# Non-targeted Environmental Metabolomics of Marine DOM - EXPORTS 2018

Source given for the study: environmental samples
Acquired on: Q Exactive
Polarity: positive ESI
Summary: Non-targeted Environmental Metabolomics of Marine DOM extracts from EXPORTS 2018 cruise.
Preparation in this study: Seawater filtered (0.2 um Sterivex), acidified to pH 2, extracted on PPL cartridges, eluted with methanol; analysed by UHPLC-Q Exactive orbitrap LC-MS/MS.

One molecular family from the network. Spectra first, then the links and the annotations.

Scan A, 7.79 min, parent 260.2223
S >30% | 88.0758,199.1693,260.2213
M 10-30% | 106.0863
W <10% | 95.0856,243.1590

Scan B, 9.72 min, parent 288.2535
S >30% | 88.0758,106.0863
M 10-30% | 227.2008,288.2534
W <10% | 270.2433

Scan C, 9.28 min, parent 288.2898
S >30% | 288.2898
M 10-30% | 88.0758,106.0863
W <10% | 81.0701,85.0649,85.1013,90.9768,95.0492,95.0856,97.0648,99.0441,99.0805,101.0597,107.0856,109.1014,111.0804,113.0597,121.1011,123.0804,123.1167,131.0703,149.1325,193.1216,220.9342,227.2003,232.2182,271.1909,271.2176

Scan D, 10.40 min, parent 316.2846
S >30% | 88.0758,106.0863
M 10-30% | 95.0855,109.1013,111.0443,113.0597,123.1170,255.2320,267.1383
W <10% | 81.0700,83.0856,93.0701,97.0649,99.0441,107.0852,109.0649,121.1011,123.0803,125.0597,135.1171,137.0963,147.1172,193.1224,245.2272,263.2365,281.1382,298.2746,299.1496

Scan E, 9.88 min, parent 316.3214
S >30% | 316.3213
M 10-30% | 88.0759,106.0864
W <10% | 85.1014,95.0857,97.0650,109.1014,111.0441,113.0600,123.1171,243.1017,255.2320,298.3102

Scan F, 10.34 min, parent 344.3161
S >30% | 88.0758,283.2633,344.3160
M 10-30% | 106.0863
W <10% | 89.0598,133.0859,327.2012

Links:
F vs B: delta m/z 56.0626, +C4H8
B vs A: delta m/z 28.0312, +C2H4
D vs B: delta m/z 28.0311, +C2H4
F vs E: delta m/z 27.9947, +CO
E vs C: delta m/z 28.0316, +C2H4

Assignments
B: Lauryl diethanolamide, CCCCCCCCCCCC(=O)N(CCO)CCO or a close isomer (C16H33NO3, [M+H]+). Class: Fatty Acyls.
F: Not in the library, but it fragments like GABA-C16:0 (CCCCCCCCCCCCCCCC(=O)NCCCC(=O)O) offset by +2.0157 = +H2. Ion C20H42NO3+, neutral C20H41NO3. The link is tentative.
A: Assigned ions: 199.1693 C12H23O2+, 88.0758 C4H10NO+. Likely formula C14H29NO3 ([M+H]+, ion C14H30NO3+). Class: Fatty Acyls. Estimated probability 0.99.
D: Composition C18H38NO3+; not identified further.
E: Fragments: 109.1014 C8H13+, 85.1014 C6H13+. Composition C19H42NO2+; not identified further. Estimated probability 1.00.
C: Main product ions: 106.0863 C4H12NO2+, 97.0648 C6H9O+, 95.0856 C7H11+, 88.0758 C4H10NO+. Ion formula probably C17H38NO2+. Estimated probability 0.85.
